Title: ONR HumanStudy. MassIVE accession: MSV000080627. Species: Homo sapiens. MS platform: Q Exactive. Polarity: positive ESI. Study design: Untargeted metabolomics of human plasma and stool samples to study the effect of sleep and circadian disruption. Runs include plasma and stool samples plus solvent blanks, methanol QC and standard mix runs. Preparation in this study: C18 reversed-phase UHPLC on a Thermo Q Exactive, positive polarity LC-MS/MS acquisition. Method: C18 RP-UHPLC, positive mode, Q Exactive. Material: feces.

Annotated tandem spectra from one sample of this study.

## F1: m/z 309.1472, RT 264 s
<309.147, 100> [C20H21O3+ (precursor)]
<277.126, 27>
<267.101, 23> [C17H15O3+]
<235.075, 48> [C16H11O2+]
<229.086, 24> [C14H13O3+]
<185.096, 26> [C13H13O+]
<162.067, 68>
<161.060, 45> [C10H9O2+]
<147.081, 22> [C10H11O+]
<147.044, 27> [C9H7O2+]
<137.060, 78> [C8H9O2+]
<133.065, 63> [C9H9O+]
<107.049, 57> [C7H7O+]
<105.071, 21> [C8H9+]
Annotation: Composition C20H21O3+; not identified further.

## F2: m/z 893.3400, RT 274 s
<247.060, 4>
<203.107, 6> [C13H15O2+]
<201.055, 9> [C12H9O3+]
<189.091, 3>
<178.058, 12>
<177.055, 100> [C10H9O3+]
<175.076, 4> [C11H11O2+]
<163.075, 4> [C10H11O2+]
<161.060, 3>
<151.075, 6> [C9H11O2+]
<146.032, 3>
<145.028, 40> [C9H5O2+]
<137.060, 28> [C8H9O2+]
<117.034, 4>
Annotation: Composition C50H53O15+; not identified further.

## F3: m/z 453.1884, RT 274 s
<453.189, 100> [C24H30NaO7+ (precursor)]
<447.356, 13>
<413.275, 19>
<163.113, 13>
<149.098, 12>
<125.097, 18>
<123.082, 15>
<121.103, 16>
<109.066, 16> [C7H9O+]
<107.087, 16> [C8H11+]
<99.045, 21> [C5H7O2+]
<95.087, 22> [C7H11+]
<93.071, 16> [C7H9+]
<81.071, 18> [C6H9+]
Annotation: Composition C24H30NaO7+; not identified further. Another ion of the same compound would help confirm this.

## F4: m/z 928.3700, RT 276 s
<447.355, 3>
<355.123, 3>
<351.164, 2>
<203.110, 3>
<201.058, 3>
<178.058, 10>
<177.055, 100> [C10H9O3+]
<163.077, 2>
<151.077, 4>
<149.061, 2>
<145.028, 25> [C9H5O2+]
<137.060, 13> [C8H9O2+]
<117.035, 2>
<81.034, 4>
Annotation: Ion C50H58NO16+, likely [M+NH4]+ of C50H54O16; structure open.

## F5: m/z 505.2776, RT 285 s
<505.277, 50> [C26H42NaO8+ (precursor)]
<318.175, 23>
<317.172, 100> [C17H26NaO4+]
<317.138, 5> [C16H22NaO5+]
<125.098, 8>
<123.082, 4>
<121.103, 5> [C9H13+]
<111.082, 5> [C7H11O+]
<109.102, 7> [C8H13+]
<107.086, 8> [C8H11+]
<99.081, 5> [C6H11O+]
<95.086, 5> [C7H11+]
<93.071, 6> [C7H9+]
<81.071, 5> [C6H9+]
Annotation: Ion C26H42NaO8+, likely [M+Na]+ of C26H42O8; structure open.

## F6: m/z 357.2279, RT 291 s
<339.228, 64>
<175.097, 71> [C8H15O4+]
<133.065, 52> [C9H9O+]
<127.112, 46> [C8H15O+]
<125.096, 31>
<111.081, 51> [C7H11O+]
<109.101, 46> [C8H13+]
<107.087, 26> [C8H11+]
<99.044, 39> [C5H7O2+]
<95.086, 35> [C7H11+]
<83.086, 100> [C6H11+]
<81.071, 25> [C6H9+]
<67.054, 27> [C5H7+]
<57.070, 100> [C4H9+]
Annotation: Composition C19H33O6+; not identified further. Another ion of the same compound would help confirm this.

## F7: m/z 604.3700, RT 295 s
<569.330, 19> [C30H49O10+]
<399.238, 28> [C21H35O7+]
<383.205, 19> [C20H31O7+]
<245.137, 23> [C12H21O5+]
<227.128, 100> [C12H19O4+]
<213.112, 32> [C11H17O4+]
<189.112, 45> [C9H17O4+]
<175.097, 17> [C8H15O4+]
<125.096, 54>
<109.101, 31> [C8H13+]
<107.086, 17> [C8H11+]
<97.101, 33> [C7H13+]
<83.086, 28> [C6H11+]
<59.050, 17> [C3H7O+]
Annotation: Ion C30H54NO11+, likely [M+NH4]+ of C30H50O11; structure open. Likely class: Glycerolipids.

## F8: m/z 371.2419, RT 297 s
<227.127, 16> [C12H19O4+]
<189.112, 35> [C9H17O4+]
<127.113, 26>
<125.096, 66>
<111.080, 39> [C7H11O+]
<109.101, 25> [C8H13+]
<107.086, 21> [C8H11+]
<97.101, 54> [C7H13+]
<93.070, 100> [C7H9+]
<91.054, 18> [C7H7+]
<83.086, 27> [C6H11+]
<67.055, 22> [C5H7+]
<57.070, 77> [C4H9+]
<55.055, 24> [C4H7+]
Annotation: Ion formula probably C20H35O6+.

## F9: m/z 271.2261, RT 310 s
<271.227, 88> [C16H31O3+ (precursor)]
<217.195, 49> [C16H25+]
<121.101, 47> [C9H13+]
<113.096, 63> [C7H13O+]
<109.101, 78> [C8H13+]
<99.080, 66> [C6H11O+]
<97.101, 86> [C7H13+]
<95.086, 99> [C7H11+]
<85.101, 52> [C6H13+]
<83.086, 87> [C6H11+]
<81.070, 77> [C6H9+]
<71.086, 67> [C5H11+]
<69.070, 100> [C5H9+]
<57.070, 65> [C4H9+]
Annotation: Composition C16H31O3+; not identified further. Likely class: Fatty Acyls.

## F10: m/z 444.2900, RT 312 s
<294.213, 31>
<293.210, 100> [C18H29O3+]
<151.112, 46> [C10H15O+]
<125.096, 64>
<109.101, 29> [C8H13+]
<107.085, 31> [C8H11+]
<99.082, 34> [C6H11O+]
<95.086, 37> [C7H11+]
<95.049, 35> [C6H7O+]
<93.071, 25> [C7H9+]
<81.070, 30> [C6H9+]
<71.086, 30> [C5H11+]
<69.070, 22> [C5H9+]
<67.055, 22> [C5H7+]
Annotation: Ion C23H42NO7+, likely [M+NH4]+ of C23H38O7; structure open.

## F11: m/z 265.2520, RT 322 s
<265.252, 100> [C18H33O+ (precursor)]
<247.242, 48> [C18H31+]
<149.132, 31> [C11H17+]
<135.117, 36> [C10H15+]
<121.101, 43> [C9H13+]
<109.101, 48> [C8H13+]
<98.984, 34>
<97.101, 48> [C7H13+]
<95.085, 73> [C7H11+]
<83.086, 57> [C6H11+]
<81.070, 65> [C6H9+]
<69.070, 59> [C5H9+]
<67.055, 36> [C5H7+]
<57.070, 33> [C4H9+]
Annotation: Composition C18H33O+; not identified further. Likely class: Fatty Acyls.

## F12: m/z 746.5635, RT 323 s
<447.347, 9>
<184.073, 6>
<177.112, 19> [C8H17O4+]
<133.086, 60> [C6H13O3+]
<125.096, 5>
<117.091, 9> [C6H13O2+]
<97.101, 5> [C7H13+]
<89.060, 100> [C4H9O2+]
<87.044, 13> [C4H7O2+]
<85.101, 25> [C6H13+]
<73.065, 8> [C4H9O+]
<71.086, 42> [C5H11+]
<69.070, 5> [C5H9+]
<57.070, 38> [C4H9+]
Annotation: Ion C37H80NO13+, likely [M+NH4]+ of C37H76O13; structure open. Likely class: Organooxygen compounds.
Ranked candidates for C37H76O13 [M+NH4]+: CCCCCCCCCCCCCOCCOCCOCCOCCOCCOCCOCCOCCOCCOCCOCCOCCO (0.30); CC(C)CCCCCCCCCCOCCOCCOCCOCCOCCOCCOCCOCCOCCOCCOCCOCCO (0.06); not listed (0.64)

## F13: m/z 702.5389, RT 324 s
<447.347, 8>
<227.127, 7> [C12H19O4+]
<177.112, 17> [C8H17O4+]
<133.086, 64> [C6H13O3+]
<125.096, 5>
<117.091, 8> [C6H13O2+]
<97.101, 6> [C7H13+]
<89.060, 100> [C4H9O2+]
<87.044, 11> [C4H7O2+]
<85.101, 28> [C6H13+]
<73.065, 8> [C4H9O+]
<71.086, 41> [C5H11+]
<69.070, 6> [C5H9+]
<57.070, 41> [C4H9+]
Annotation: Ion C35H76NO12+, likely [M+NH4]+ of C35H72O12; structure open. Likely class: Organooxygen compounds.
Ranked candidates for C35H72O12 [M+NH4]+: CCCCCCCCCCCCCOCCOCCOCCOCCOCCOCCOCCOCCOCCOCCOCCO (0.30); CC(C)CCCCCCCCCCOCCOCCOCCOCCOCCOCCOCCOCCOCCOCCOCCO (0.08); not listed (0.62)

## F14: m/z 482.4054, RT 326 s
<466.382, 6>
<465.379, 17> [C25H53O7+]
<447.347, 6>
<283.174, 22> [C12H27O7+]
<177.112, 20>
<134.089, 4>
<133.086, 59>
<99.117, 4> [C7H15+]
<90.063, 5>
<89.060, 100>
<85.101, 30> [C6H13+]
<71.086, 47> [C5H11+]
<69.070, 5> [C5H9+]
<57.070, 44> [C4H9+]
Annotation: Ion C25H56NO7+, likely [M+NH4]+ of C25H52O7; structure open. Likely class: Organooxygen compounds.
Ranked candidates for C25H52O7 [M+NH4]+: CCCCCCCCCCCCCOCCOCCOCCOCCOCCOCCO (0.30); CC(C)CCCCCCCCCCOCCOCCOCCOCCOCCOCCO (0.11); not listed (0.59)

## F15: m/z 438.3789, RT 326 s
<422.356, 9>
<421.352, 28> [C23H49O6+]
<240.152, 5>
<239.149, 41> [C10H23O6+]
<177.112, 13>
<151.097, 6> [C6H15O4+]
<134.089, 5>
<133.086, 69>
<111.117, 5> [C8H15+]
<89.060, 100>
<85.101, 33> [C6H13+]
<71.086, 53> [C5H11+]
<69.070, 5> [C5H9+]
<57.070, 47> [C4H9+]
Annotation: Ion C23H52NO6+, likely [M+NH4]+ of C23H48O6; structure open. Likely class: Organooxygen compounds.
Ranked candidates for C23H48O6 [M+NH4]+: 2-[2-[2-[2-(2-tridecoxyethoxy)ethoxy]ethoxy]ethoxy]ethanol, CCCCCCCCCCCCCOCCOCCOCCOCCOCCO (0.30); not listed (0.70)

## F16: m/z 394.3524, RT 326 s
<378.329, 12>
<377.326, 42> [C21H45O5+]
<196.126, 7>
<195.123, 73> [C8H19O5+]
<177.112, 13>
<151.097, 8> [C6H15O4+]
<133.086, 49>
<107.070, 8> [C4H11O3+]
<99.117, 5> [C7H15+]
<90.063, 5>
<89.060, 100>
<85.101, 41> [C6H13+]
<71.086, 62> [C5H11+]
<57.070, 61> [C4H9+]
Annotation: Ion C21H48NO5+, likely [M+NH4]+ of C21H44O5; structure open. Likely class: Organooxygen compounds.
Ranked candidates for C21H44O5 [M+NH4]+: 2-[2-[2-(2-tridecoxyethoxy)ethoxy]ethoxy]ethanol, CCCCCCCCCCCCCOCCOCCOCCOCCO (0.30); 2-[2-[2-[2-(11-methyldodecoxy)ethoxy]ethoxy]ethoxy]ethanol, CC(C)CCCCCCCCCCOCCOCCOCCOCCO (0.05); not listed (0.65)

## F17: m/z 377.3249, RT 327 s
<377.330, 18> [C21H45O5+ (precursor)]
<195.123, 45> [C8H19O5+]
<177.115, 8>
<151.098, 8>
<133.086, 45>
<107.071, 7> [C4H11O3+]
<97.102, 6> [C7H13+]
<95.086, 6> [C7H11+]
<89.060, 100>
<85.101, 39> [C6H13+]
<81.071, 7> [C6H9+]
<71.086, 59> [C5H11+]
<69.070, 9> [C5H9+]
<57.070, 61> [C4H9+]
Annotation: Composition C21H45O5+; not identified further. Likely class: Organooxygen compounds. Possibly an in-source product of F16.

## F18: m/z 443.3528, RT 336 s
<443.352, 100> [C29H47O3+ (precursor)]
<239.180, 29> [C18H23+]
<151.150, 16>
<133.103, 16>
<123.117, 17> [C9H15+]
<109.102, 28> [C8H13+]
<97.101, 24> [C7H13+]
<95.085, 40> [C7H11+]
<85.101, 23> [C6H13+]
<83.086, 29> [C6H11+]
<81.070, 32> [C6H9+]
<71.086, 25> [C5H11+]
<69.071, 28> [C5H9+]
<57.070, 30> [C4H9+]
Annotation: Ion C29H47O3+, likely [M+H]+ of C29H46O3; structure open.

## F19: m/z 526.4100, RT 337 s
<300.261, 21>
<299.257, 100> [C18H35O3+]
<211.133, 57> [C12H19O3+]
<193.122, 58> [C12H17O2+]
<175.112, 34> [C12H15O+]
<133.101, 45> [C10H13+]
<113.060, 22> [C6H9O2+]
<101.060, 34> [C5H9O2+]
<99.044, 86> [C5H7O2+]
<97.101, 23> [C7H13+]
<95.085, 31> [C7H11+]
<85.065, 26> [C5H9O+]
<83.086, 25> [C6H11+]
<81.070, 35> [C6H9+]
Annotation: Ion C30H56NO6+, likely [M+NH4]+ of C30H52O6; structure open.

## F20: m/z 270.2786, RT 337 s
<270.279, 100> [C17H36NO+ (precursor)]
<229.235, 8>
<228.232, 17> [C14H30NO+]
<158.154, 10> [C9H20NO+]
<116.107, 2> [C6H14NO+]
<102.091, 4> [C5H12NO+]
<95.086, 2> [C7H11+]
<88.076, 2> [C4H10NO+]
<85.101, 3> [C6H13+]
<83.086, 2> [C6H11+]
<81.071, 2> [C6H9+]
<71.086, 12> [C5H11+]
<69.070, 3> [C5H9+]
<57.070, 12> [C4H9+]
Annotation: Ion C17H36NO+, likely [M+H]+ of C17H35NO; structure open.

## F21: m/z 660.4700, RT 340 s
<455.336, 38> [C26H47O6+]
<415.234, 29> [C21H35O8+]
<397.222, 32>
<333.167, 30> [C19H25O5+]
<227.128, 100> [C12H19O4+]
<189.112, 66> [C9H17O4+]
<125.096, 68>
<109.101, 21> [C8H13+]
<107.085, 28> [C8H11+]
<97.101, 48> [C7H13+]
<95.085, 28> [C7H11+]
<83.086, 31> [C6H11+]
<81.070, 30> [C6H9+]
<71.086, 21> [C5H11+]
Annotation: Ion C35H66NO10+, likely [M+NH4]+ of C35H62O10; structure open.

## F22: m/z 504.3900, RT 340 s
<470.358, 32>
<469.352, 85> [C27H49O6+]
<343.249, 32> [C19H35O5+]
<313.272, 69> [C19H37O3+]
<233.115, 37>
<231.122, 50> [C11H19O5+]
<213.112, 100> [C11H17O4+]
<175.097, 51> [C8H15O4+]
<127.112, 34> [C8H15O+]
<111.081, 35> [C7H11O+]
<95.085, 30> [C7H11+]
<83.086, 68> [C6H11+]
<81.070, 27> [C6H9+]
<57.070, 53> [C4H9+]
Annotation: Composition C27H54NO7+; not identified further. Likely class: Glycerolipids.

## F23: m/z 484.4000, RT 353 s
<213.152, 29>
<211.133, 93> [C12H19O3+]
<195.138, 36> [C12H19O2+]
<193.123, 69> [C12H17O2+]
<175.112, 49> [C12H15O+]
<153.130, 23>
<133.102, 39> [C10H13+]
<113.061, 34> [C6H9O2+]
<111.082, 26> [C7H11O+]
<105.071, 18> [C8H9+]
<101.060, 39> [C5H9O2+]
<99.044, 100> [C5H7O2+]
<85.065, 44> [C5H9O+]
<81.071, 25> [C6H9+]
Annotation: Composition C28H54NO5+; not identified further.

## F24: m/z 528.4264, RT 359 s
<494.395, 31>
<493.389, 86> [C30H53O5+]
<375.213, 11>
<210.122, 8>
<209.117, 100> [C12H17O3+]
<191.107, 29> [C12H15O2+]
<167.107, 37> [C10H15O2+]
<163.114, 16>
<149.096, 33> [C10H13O+]
<121.066, 8> [C8H9O+]
<109.103, 20> [C8H13+]
<101.061, 15> [C5H9O2+]
<81.070, 38> [C6H9+]
<73.029, 13> [C3H5O2+]
Annotation: Ion C30H58NO6+, likely [M+NH4]+ of C30H54O6; structure open.

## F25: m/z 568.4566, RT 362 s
<295.195, 28>
<277.184, 36>
<213.114, 18>
<196.107, 9>
<195.102, 100> [C11H15O3+]
<183.103, 8> [C10H15O3+]
<167.106, 42> [C10H15O2+]
<158.966, 12>
<153.093, 13>
<151.114, 31>
<149.098, 23>
<139.113, 11>
<125.098, 9>
<90.977, 13>
Annotation: Composition C33H62NO6+; not identified further.

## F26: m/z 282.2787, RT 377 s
<282.278, 100> [C18H36NO+ (precursor)]
<240.270, 14> [C16H34N+]
<147.003, 21>
<111.117, 11> [C8H15+]
<103.076, 12>
<97.102, 42> [C7H13+]
<95.086, 18> [C7H11+]
<90.977, 30>
<83.086, 36> [C6H11+]
<81.071, 26> [C6H9+]
<71.086, 15> [C5H11+]
<69.071, 47> [C5H9+]
<60.045, 17> [C2H6NO+]
<57.071, 16> [C4H9+]
Annotation: Composition C18H36NO+; not identified further.
Ranked candidates: CCCCCCC=CCCCCCCCCNC(C)=O as [M+H]+ (in silico) (0.13); N-[(2S,3R)-3-hydroxyhexadecan-2-yl]acetamide, CCCCCCCCCCCCCC(O)C(C)NC(C)=O as [M+H-H2O]+ (0.08); not listed (0.79)

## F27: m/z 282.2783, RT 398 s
<282.278, 100> [C18H36NO+ (precursor)]
<240.272, 31>
<147.103, 13>
<147.004, 31>
<103.076, 12>
<97.102, 31> [C7H13+]
<95.086, 12> [C7H11+]
<90.978, 11>
<83.086, 45> [C6H11+]
<71.086, 12> [C5H11+]
<69.071, 38> [C5H9+]
<59.050, 14> [C3H7O+]
<57.071, 26> [C4H9+]
<55.055, 14> [C4H7+]
Annotation: Composition C18H36NO+; not identified further.

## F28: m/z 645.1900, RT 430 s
<442.235, 7>
<374.241, 30>
<373.233, 100>
<328.236, 23>
<327.232, 63>
<143.852, 5>
<134.061, 6>
<115.135, 5>
<90.977, 54>
<59.050, 38> [C3H7O+]
<57.034, 11> [C3H5O+]
<52.955, 4>
Annotation: Level 4: C32H31F3N2O7S | [M+H]+.

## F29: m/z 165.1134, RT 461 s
<165.113, 58> [C8H13N4+ (precursor)]
<149.091, 9>
<148.087, 100> [C8H10N3+]
<125.972, 4>
<125.082, 4>
<125.071, 4>
<124.087, 55> [C6H10N3+]
<116.972, 4>
<115.964, 6>
<108.064, 6>
<107.060, 83> [C6H7N2+]
<84.960, 6>
<83.060, 18> [C4H7N2+]
<66.034, 4> [C4H4N+]
Annotation: Composition C8H13N4+; not identified further.
